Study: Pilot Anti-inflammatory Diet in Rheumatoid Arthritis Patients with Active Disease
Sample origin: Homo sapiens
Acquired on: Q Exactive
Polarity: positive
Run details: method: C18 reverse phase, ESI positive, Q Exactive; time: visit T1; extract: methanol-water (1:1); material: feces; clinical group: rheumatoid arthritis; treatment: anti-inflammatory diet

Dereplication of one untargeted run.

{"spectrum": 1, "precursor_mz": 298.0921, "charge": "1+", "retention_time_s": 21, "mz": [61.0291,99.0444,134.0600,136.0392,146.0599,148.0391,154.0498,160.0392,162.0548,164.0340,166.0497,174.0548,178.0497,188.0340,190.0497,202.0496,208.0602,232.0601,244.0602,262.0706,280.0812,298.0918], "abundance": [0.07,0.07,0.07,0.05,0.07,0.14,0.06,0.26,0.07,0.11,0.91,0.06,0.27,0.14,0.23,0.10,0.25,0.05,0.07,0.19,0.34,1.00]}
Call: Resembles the [M+H]+ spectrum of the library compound (CC(O)(CC(Nc1cc(C(=O)O)ccc1O)C(=O)O)C(=O)O, m/z 314.0870); the precursor differs by -O. 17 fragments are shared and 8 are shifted. Ion C13H16NO7+, neutral C13H15NO7. The scaffold is a hypothesis.
Peak assignments: 134.0600 = C8H8NO+; 136.0392 = C7H6NO2+; 146.0599 = C9H8NO+; 148.0391 = C8H6NO2+; 154.0498 = C7H8NO3+; 160.0392 = C9H6NO2+; 162.0548 = C9H8NO2+; 164.0340 = C8H6NO3+; 166.0497 = C8H8NO3+; 174.0548 = C10H8NO2+; 178.0497 = C9H8NO3+; 190.0497 = C10H8NO3+; 208.0602 = C10H10NO4+; 232.0601 = C12H10NO4+; 244.0602 = C13H10NO4+; 262.0706 = C13H12NO5+; 280.0812 = C13H14NO6+; 298.0918 = C13H16NO7+ precursor

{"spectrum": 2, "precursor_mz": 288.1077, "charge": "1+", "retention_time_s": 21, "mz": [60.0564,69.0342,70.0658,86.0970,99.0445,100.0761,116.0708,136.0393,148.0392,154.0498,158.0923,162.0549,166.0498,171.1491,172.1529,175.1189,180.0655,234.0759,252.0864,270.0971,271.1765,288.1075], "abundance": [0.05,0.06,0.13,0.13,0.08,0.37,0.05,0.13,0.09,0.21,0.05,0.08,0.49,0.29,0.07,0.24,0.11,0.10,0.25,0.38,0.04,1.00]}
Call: C12H18NO7+; most likely C12H17NO7 as [M+H]+. No structure assigned. Class: Benzene and substituted derivatives. Confidence 0.99.
Structure candidates for C12H17NO7 [M+H]+, most likely first: O=C(O)c1ccc(O)c(NCC(O)C(O)C(O)CO)c1 30%; other 70%
Peak assignments: 69.0342 = C4H5O+; 70.0658 = C4H8N+; 86.0970 = C5H12N+; 99.0445 = C5H7O2+; 100.0761 = C5H10NO+; 116.0708 = C5H10NO2+; 136.0393 = C7H6NO2+; 148.0392 = C8H6NO2+; 154.0498 = C7H8NO3+; 162.0549 = C9H8NO2+; 166.0498 = C8H8NO3+; 180.0655 = C9H10NO3+; 234.0759 = C12H12NO4+; 252.0864 = C12H14NO5+; 270.0971 = C12H16NO6+; 288.1075 = C12H18NO7+ precursor

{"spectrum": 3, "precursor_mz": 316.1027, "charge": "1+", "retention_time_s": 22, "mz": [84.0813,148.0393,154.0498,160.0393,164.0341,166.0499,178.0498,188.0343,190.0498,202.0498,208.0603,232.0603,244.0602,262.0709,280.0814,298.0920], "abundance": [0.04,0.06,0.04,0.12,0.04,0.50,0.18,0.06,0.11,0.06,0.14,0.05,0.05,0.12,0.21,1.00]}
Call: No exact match. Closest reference: a known compound, O=C(O)c1ccc(O)c(NCC(O)C(O)C(O)CO)c1 ([M+H]+ 288.1078), shifted by +27.9949 (+CO). 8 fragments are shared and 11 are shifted. Formula C13H17NO8, [M+H]+. Treat the relationship as a lead only.
Peak assignments: 148.0393 = C8H6NO2+; 154.0498 = C7H8NO3+; 164.0341 = C8H6NO3+; 166.0499 = C8H8NO3+; 178.0498 = C9H8NO3+; 190.0498 = C10H8NO3+; 202.0498 = C11H8NO3+; 208.0603 = C10H10NO4+; 232.0603 = C12H10NO4+; 244.0602 = C13H10NO4+; 262.0709 = C13H12NO5+; 280.0814 = C13H14NO6+; 298.0920 = C13H16NO7+

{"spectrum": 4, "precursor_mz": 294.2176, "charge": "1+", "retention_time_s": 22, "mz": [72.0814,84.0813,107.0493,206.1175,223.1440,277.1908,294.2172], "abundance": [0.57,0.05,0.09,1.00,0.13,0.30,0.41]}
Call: C16H28N3O2+; most likely C16H27N3O2 as [M+H]+. No structure assigned. Class: Phenols. Confidence 0.98.
Structure candidates for C16H27N3O2 [M+H]+, most likely first: NCCCCNCCCNC(=O)CCc1ccc(O)cc1 (in silico) 19%; NCCCNCCCCNC(=O)CCc1ccc(O)cc1 (in silico) 5%; other 76%
Peak assignments: 72.0814 = C4H10N+; 84.0813 = C5H10N+; 107.0493 = C7H7O+; 206.1175 = C12H16NO2+; 223.1440 = C12H19N2O2+; 277.1908 = C16H25N2O2+; 294.2172 = C16H28N3O2+ precursor

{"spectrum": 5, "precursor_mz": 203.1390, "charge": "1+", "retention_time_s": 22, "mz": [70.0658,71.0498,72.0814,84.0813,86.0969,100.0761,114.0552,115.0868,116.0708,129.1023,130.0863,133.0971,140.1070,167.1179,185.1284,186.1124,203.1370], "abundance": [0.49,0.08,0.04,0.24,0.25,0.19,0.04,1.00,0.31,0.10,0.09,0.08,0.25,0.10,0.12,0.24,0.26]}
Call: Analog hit: C4:0 N-Acyl Lysine | CCCC(=O)NCCCCC(N)C(=O)O | [M+H]+ | delta -14.0157 | -CH2. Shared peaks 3, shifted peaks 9. Formula C9H18N2O3, [M+H]+. The scaffold is a hypothesis.
Peak assignments: 70.0658 = C4H8N+; 71.0498 = C4H7O+; 84.0813 = C5H10N+; 100.0761 = C5H10NO+; 115.0868 = C5H11N2O+; 116.0708 = C5H10NO2+; 129.1023 = C6H13N2O+; 130.0863 = C6H12NO2+; 133.0971 = C5H13N2O2+; 140.1070 = C8H14NO+; 167.1179 = C9H15N2O+; 185.1284 = C9H17N2O2+; 186.1124 = C9H16NO3+; 203.1370 = C9H19N2O3+ precursor

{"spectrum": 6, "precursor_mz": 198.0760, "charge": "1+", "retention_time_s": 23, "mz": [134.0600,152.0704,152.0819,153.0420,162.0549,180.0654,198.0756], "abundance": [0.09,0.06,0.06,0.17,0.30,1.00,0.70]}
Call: C9H12NO4+; most likely C9H11NO4 as [M+H]+. No structure assigned. Class: Benzene and substituted derivatives. Confidence 1.00.
Structure candidates for C9H11NO4 [M+H]+, most likely first: O=C(O)c1ccc(O)c(NCCO)c1 (in silico) 20%; 2-hydroxy-5-(2-hydroxyethylamino)benzoic acid, O=C(O)c1cc(NCCO)ccc1O 5%; other 75%
Peak assignments: 134.0600 = C8H8NO+; 152.0704 = C8H10NO2+; 153.0420 = C7H7NO3+•; 162.0549 = C9H8NO2+; 180.0654 = C9H10NO3+; 198.0756 = C9H12NO4+ precursor

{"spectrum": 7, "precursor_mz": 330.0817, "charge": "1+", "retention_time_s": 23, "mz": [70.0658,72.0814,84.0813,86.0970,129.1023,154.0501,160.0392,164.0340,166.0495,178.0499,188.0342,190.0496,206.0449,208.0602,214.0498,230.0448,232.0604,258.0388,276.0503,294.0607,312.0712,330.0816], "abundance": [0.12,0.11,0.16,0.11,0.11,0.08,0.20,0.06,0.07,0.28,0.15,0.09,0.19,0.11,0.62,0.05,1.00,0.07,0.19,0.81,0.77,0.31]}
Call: Composition C13H16NO9+; not identified further. Confidence 1.00.
Peak assignments: 70.0658 = C4H8N+; 72.0814 = C4H10N+; 84.0813 = C5H10N+; 86.0970 = C5H12N+; 154.0501 = C7H8NO3+; 160.0392 = C9H6NO2+; 164.0340 = C8H6NO3+; 166.0495 = C8H8NO3+; 178.0499 = C9H8NO3+; 188.0342 = C10H6NO3+; 190.0496 = C10H8NO3+; 206.0449 = C10H8NO4+; 208.0602 = C10H10NO4+; 214.0498 = C12H8NO3+; 230.0448 = C12H8NO4+; 232.0604 = C12H10NO4+; 276.0503 = C13H10NO6+; 294.0607 = C13H12NO7+; 312.0712 = C13H14NO8+; 330.0816 = C13H16NO9+ precursor

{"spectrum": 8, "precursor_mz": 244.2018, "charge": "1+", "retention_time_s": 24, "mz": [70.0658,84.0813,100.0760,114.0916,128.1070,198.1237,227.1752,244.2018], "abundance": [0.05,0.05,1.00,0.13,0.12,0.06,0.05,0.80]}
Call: C12H26N3O2+; most likely C12H25N3O2 as [M+H]+. No structure assigned. Class: Carboxylic acids and derivatives. Confidence 0.98.
Structure candidates for C12H25N3O2 [M+H]+, most likely first: CCC(=O)NCCCCNCCCNC(C)=O (in silico) 17%; CCC(=O)NCCCNCCCCNC(C)=O (in silico) 4%; other 79%
Peak assignments: 70.0658 = C4H8N+; 84.0813 = C5H10N+; 100.0760 = C5H10NO+; 114.0916 = C6H12NO+; 128.1070 = C7H14NO+; 227.1752 = C12H23N2O2+; 244.2018 = C12H26N3O2+ precursor

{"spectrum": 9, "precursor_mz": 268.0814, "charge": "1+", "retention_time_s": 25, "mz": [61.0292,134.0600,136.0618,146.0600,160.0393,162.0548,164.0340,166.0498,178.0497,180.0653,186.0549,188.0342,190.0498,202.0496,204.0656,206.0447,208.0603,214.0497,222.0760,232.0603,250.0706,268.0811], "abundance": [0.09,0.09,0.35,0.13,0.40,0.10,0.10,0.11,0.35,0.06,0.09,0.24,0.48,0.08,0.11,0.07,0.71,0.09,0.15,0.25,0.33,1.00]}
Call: Composition C12H14NO6+; not identified further. Confidence 1.00.
Peak assignments: 61.0292 = C2H5O2+; 134.0600 = C8H8NO+; 146.0600 = C9H8NO+; 160.0393 = C9H6NO2+; 162.0548 = C9H8NO2+; 164.0340 = C8H6NO3+; 166.0498 = C8H8NO3+; 178.0497 = C9H8NO3+; 180.0653 = C9H10NO3+; 186.0549 = C11H8NO2+; 188.0342 = C10H6NO3+; 190.0498 = C10H8NO3+; 202.0496 = C11H8NO3+; 204.0656 = C11H10NO3+; 206.0447 = C10H8NO4+; 208.0603 = C10H10NO4+; 214.0497 = C12H8NO3+; 222.0760 = C11H12NO4+; 232.0603 = C12H10NO4+; 250.0706 = C12H12NO5+; 268.0811 = C12H14NO6+ precursor

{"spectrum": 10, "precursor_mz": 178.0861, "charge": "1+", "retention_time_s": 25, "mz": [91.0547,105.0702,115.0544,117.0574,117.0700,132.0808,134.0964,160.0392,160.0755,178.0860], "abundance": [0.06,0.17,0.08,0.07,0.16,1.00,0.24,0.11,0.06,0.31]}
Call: Composition C10H12NO2+; not identified further. Confidence 1.00.
Peak assignments: 91.0547 = C7H7+; 105.0702 = C8H9+; 115.0544 = C9H7+; 117.0700 = C9H9+; 132.0808 = C9H10N+; 134.0964 = C9H12N+; 160.0755 = C10H10NO+; 178.0860 = C10H12NO2+ precursor

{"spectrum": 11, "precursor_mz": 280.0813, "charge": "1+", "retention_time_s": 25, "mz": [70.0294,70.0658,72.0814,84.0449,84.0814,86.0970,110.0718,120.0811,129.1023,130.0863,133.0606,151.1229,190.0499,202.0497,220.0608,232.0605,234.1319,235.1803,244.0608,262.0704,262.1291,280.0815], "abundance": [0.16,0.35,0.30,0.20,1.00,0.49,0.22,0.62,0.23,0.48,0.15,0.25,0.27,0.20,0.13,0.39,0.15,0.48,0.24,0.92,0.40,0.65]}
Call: Best ion formula, uncertain: C13H14NO6+. Confidence 0.68.
Peak assignments: 70.0294 = C3H4NO+; 70.0658 = C4H8N+; 84.0449 = C4H6NO+; 84.0814 = C5H10N+; 120.0811 = C8H10N+; 190.0499 = C10H8NO3+; 202.0497 = C11H8NO3+; 220.0608 = C11H10NO4+; 232.0605 = C12H10NO4+; 244.0608 = C13H10NO4+; 262.0704 = C13H12NO5+; 280.0815 = C13H14NO6+ precursor

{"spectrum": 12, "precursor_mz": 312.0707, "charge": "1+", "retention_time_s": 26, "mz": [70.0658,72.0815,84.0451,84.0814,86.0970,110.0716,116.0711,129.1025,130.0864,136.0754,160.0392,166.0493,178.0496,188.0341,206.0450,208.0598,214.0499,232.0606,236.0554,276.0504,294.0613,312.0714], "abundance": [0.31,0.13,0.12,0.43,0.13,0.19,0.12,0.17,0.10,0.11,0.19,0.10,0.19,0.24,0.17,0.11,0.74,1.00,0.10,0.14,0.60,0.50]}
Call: Best ion formula, uncertain: C13H14NO8+. Confidence 0.56. Co-elutes with 7, which gives this ion as a fragment: possibly formed in the source.
Peak assignments: 70.0658 = C4H8N+; 84.0451 = C4H6NO+; 84.0814 = C5H10N+; 116.0711 = C5H10NO2+; 136.0754 = C8H10NO+; 160.0392 = C9H6NO2+; 166.0493 = C8H8NO3+; 178.0496 = C9H8NO3+; 188.0341 = C10H6NO3+; 206.0450 = C10H8NO4+; 208.0598 = C10H10NO4+; 214.0499 = C12H8NO3+; 232.0606 = C12H10NO4+; 236.0554 = C11H10NO5+; 276.0504 = C13H10NO6+; 294.0613 = C13H12NO7+; 312.0714 = C13H14NO8+ precursor

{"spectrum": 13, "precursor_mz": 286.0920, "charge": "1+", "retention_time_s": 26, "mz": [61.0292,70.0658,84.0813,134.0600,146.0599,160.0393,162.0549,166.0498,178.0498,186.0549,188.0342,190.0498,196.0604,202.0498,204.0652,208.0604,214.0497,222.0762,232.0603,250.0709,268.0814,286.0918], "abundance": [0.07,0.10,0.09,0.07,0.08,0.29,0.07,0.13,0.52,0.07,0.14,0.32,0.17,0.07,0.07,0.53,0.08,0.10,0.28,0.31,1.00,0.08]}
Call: C12H16NO7+; most likely C12H15NO7 as [M+H]+. No structure assigned. Confidence 0.98.
Peak assignments: 61.0292 = C2H5O2+; 70.0658 = C4H8N+; 84.0813 = C5H10N+; 134.0600 = C8H8NO+; 146.0599 = C9H8NO+; 160.0393 = C9H6NO2+; 162.0549 = C9H8NO2+; 166.0498 = C8H8NO3+; 178.0498 = C9H8NO3+; 186.0549 = C11H8NO2+; 188.0342 = C10H6NO3+; 190.0498 = C10H8NO3+; 196.0604 = C9H10NO4+; 202.0498 = C11H8NO3+; 204.0652 = C11H10NO3+; 208.0604 = C10H10NO4+; 214.0497 = C12H8NO3+; 222.0762 = C11H12NO4+; 232.0603 = C12H10NO4+; 250.0709 = C12H12NO5+; 268.0814 = C12H14NO6+; 286.0918 = C12H16NO7+ precursor

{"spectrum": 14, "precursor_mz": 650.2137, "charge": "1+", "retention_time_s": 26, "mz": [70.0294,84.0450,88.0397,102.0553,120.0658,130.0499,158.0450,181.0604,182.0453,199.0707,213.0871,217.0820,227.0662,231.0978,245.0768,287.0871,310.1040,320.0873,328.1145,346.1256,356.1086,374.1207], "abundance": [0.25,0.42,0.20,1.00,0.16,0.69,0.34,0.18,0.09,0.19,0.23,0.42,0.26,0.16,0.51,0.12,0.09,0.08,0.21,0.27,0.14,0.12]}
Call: C24H36N5O16+; most likely C24H35N5O16 as [M+H]+. No structure assigned. Confidence 0.95.
Structure candidates for C24H35N5O16 [M+H]+, most likely first: CC(=O)NC(CC(=O)O)C(=O)NC(CCC(=O)O)C(=O)NC(CC(=O)O)C(=O)NC(CCC(=O)O)C(=O)NC(C(=O)O)C(C)O (in silico) 19%; other 81%
Peak assignments: 70.0294 = C3H4NO+; 84.0450 = C4H6NO+; 88.0397 = C3H6NO2+; 102.0553 = C4H8NO2+; 120.0658 = C4H10NO3+; 130.0499 = C5H8NO3+; 158.0450 = C6H8NO4+; 181.0604 = C8H9N2O3+; 182.0453 = C8H8NO4+; 213.0871 = C9H13N2O4+; 217.0820 = C8H13N2O5+; 227.0662 = C9H11N2O5+; 231.0978 = C9H15N2O5+; 245.0768 = C9H13N2O6+; 287.0871 = C11H15N2O7+; 310.1040 = C13H16N3O6+; 320.0873 = C14H14N3O6+; 328.1145 = C13H18N3O7+; 346.1256 = C13H20N3O8+; 356.1086 = C14H18N3O8+; 374.1207 = C14H20N3O9+

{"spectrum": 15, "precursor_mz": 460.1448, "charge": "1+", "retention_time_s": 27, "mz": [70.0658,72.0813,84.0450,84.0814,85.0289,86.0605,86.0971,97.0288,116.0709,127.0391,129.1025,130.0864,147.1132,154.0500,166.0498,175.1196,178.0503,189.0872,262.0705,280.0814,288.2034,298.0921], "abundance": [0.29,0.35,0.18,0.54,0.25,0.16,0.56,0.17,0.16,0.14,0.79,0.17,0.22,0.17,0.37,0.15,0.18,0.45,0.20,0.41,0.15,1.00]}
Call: Composition C19H26NO12+; not identified further. Confidence 0.99.
Structure candidates for C19H25NO12 [M+H]+, most likely first: O=C1OC2C(O)C(O)C(COC3OC(CO)C(O)C(O)C3O)OC2N1c1ccccc1O 14%; other 86%
Peak assignments: 70.0658 = C4H8N+; 72.0813 = C4H10N+; 84.0450 = C4H6NO+; 84.0814 = C5H10N+; 85.0289 = C4H5O2+; 86.0605 = C4H8NO+; 86.0971 = C5H12N+; 97.0288 = C5H5O2+; 116.0709 = C5H10NO2+; 127.0391 = C6H7O3+; 130.0864 = C6H12NO2+; 154.0500 = C7H8NO3+; 166.0498 = C8H8NO3+; 178.0503 = C9H8NO3+; 262.0705 = C13H12NO5+; 280.0814 = C13H14NO6+; 298.0921 = C13H16NO7+

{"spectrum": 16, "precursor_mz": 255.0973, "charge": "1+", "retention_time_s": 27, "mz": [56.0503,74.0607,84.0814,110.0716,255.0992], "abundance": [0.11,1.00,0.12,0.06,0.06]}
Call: Composition C11H15N2O5+; not identified further. Class: Carboxylic acids and derivatives. Confidence 1.00.
Peak assignments: 56.0503 = C3H6N+; 74.0607 = C3H8NO+; 84.0814 = C5H10N+; 255.0992 = C11H15N2O5+ precursor

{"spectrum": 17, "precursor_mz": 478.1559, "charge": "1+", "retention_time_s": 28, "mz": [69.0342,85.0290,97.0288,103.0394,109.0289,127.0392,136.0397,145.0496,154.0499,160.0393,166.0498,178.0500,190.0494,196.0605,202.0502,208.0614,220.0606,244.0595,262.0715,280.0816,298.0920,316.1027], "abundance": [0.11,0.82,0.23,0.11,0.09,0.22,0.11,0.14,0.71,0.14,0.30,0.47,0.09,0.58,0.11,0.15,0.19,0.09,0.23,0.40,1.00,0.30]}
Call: Composition C19H28NO13+; not identified further. Class: Benzene and substituted derivatives. Confidence 1.00.
Peak assignments: 69.0342 = C4H5O+; 85.0290 = C4H5O2+; 97.0288 = C5H5O2+; 103.0394 = C4H7O3+; 109.0289 = C6H5O2+; 127.0392 = C6H7O3+; 136.0397 = C7H6NO2+; 145.0496 = C6H9O4+; 154.0499 = C7H8NO3+; 160.0393 = C9H6NO2+; 166.0498 = C8H8NO3+; 178.0500 = C9H8NO3+; 190.0494 = C10H8NO3+; 196.0605 = C9H10NO4+; 202.0502 = C11H8NO3+; 208.0614 = C10H10NO4+; 220.0606 = C11H10NO4+; 262.0715 = C13H12NO5+; 280.0816 = C13H14NO6+; 298.0920 = C13H16NO7+; 316.1027 = C13H18NO8+

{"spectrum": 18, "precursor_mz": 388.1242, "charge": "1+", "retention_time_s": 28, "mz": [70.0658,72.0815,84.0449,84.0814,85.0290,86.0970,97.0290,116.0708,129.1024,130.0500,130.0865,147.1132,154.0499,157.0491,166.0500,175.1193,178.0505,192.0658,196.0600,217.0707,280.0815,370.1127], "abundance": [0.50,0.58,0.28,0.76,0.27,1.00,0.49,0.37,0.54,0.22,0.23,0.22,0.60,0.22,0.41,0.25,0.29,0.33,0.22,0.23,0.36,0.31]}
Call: Composition C16H22NO10+; not identified further. Confidence 0.98.
Peak assignments: 70.0658 = C4H8N+; 72.0815 = C4H10N+; 84.0449 = C4H6NO+; 84.0814 = C5H10N+; 85.0290 = C4H5O2+; 86.0970 = C5H12N+; 97.0290 = C5H5O2+; 116.0708 = C5H10NO2+; 130.0500 = C5H8NO3+; 130.0865 = C6H12NO2+; 154.0499 = C7H8NO3+; 157.0491 = C7H9O4+; 166.0500 = C8H8NO3+; 178.0505 = C9H8NO3+; 192.0658 = C10H10NO3+; 196.0600 = C9H10NO4+; 217.0707 = C9H13O6+; 280.0815 = C13H14NO6+; 370.1127 = C16H20NO9+

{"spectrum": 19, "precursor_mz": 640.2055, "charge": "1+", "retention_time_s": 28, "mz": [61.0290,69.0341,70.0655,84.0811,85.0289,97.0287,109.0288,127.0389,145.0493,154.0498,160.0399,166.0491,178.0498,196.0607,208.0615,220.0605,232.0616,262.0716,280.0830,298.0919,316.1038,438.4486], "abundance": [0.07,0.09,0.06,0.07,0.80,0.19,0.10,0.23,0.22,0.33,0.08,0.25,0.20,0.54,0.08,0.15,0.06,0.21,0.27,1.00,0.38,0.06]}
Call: C25H38NO18+; most likely C25H37NO18 as [M+H]+. No structure assigned. Confidence 0.98.
Peak assignments: 61.0290 = C2H5O2+; 69.0341 = C4H5O+; 70.0655 = C4H8N+; 84.0811 = C5H10N+; 85.0289 = C4H5O2+; 97.0287 = C5H5O2+; 109.0288 = C6H5O2+; 127.0389 = C6H7O3+; 145.0493 = C6H9O4+; 154.0498 = C7H8NO3+; 160.0399 = C9H6NO2+; 178.0498 = C9H8NO3+; 196.0607 = C9H10NO4+; 208.0615 = C10H10NO4+; 220.0605 = C11H10NO4+; 232.0616 = C12H10NO4+; 262.0716 = C13H12NO5+; 280.0830 = C13H14NO6+; 298.0919 = C13H16NO7+; 316.1038 = C13H18NO8+

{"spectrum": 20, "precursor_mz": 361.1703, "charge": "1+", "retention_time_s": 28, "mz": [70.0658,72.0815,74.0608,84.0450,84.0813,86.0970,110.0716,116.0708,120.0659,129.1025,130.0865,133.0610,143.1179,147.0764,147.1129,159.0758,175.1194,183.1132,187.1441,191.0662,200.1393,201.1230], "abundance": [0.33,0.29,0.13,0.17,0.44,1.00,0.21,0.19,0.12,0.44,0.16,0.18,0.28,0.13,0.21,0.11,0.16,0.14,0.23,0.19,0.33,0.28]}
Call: C14H25N4O7+; most likely C14H24N4O7 as [M+H]+. No structure assigned. Confidence 0.91.
Peak assignments: 70.0658 = C4H8N+; 72.0815 = C4H10N+; 74.0608 = C3H8NO+; 84.0450 = C4H6NO+; 84.0813 = C5H10N+; 86.0970 = C5H12N+; 110.0716 = C5H8N3+; 116.0708 = C5H10NO2+; 120.0659 = C4H10NO3+; 129.1025 = C6H13N2O+; 130.0865 = C6H12NO2+; 133.0610 = C4H9N2O3+; 143.1179 = C7H15N2O+; 147.0764 = C5H11N2O3+; 147.1129 = C6H15N2O2+; 159.0758 = C6H11N2O3+; 175.1194 = C6H15N4O2+; 183.1132 = C9H15N2O2+; 187.1441 = C9H19N2O2+; 191.0662 = C6H11N2O5+; 200.1393 = C9H18N3O2+; 201.1230 = C9H17N2O3+
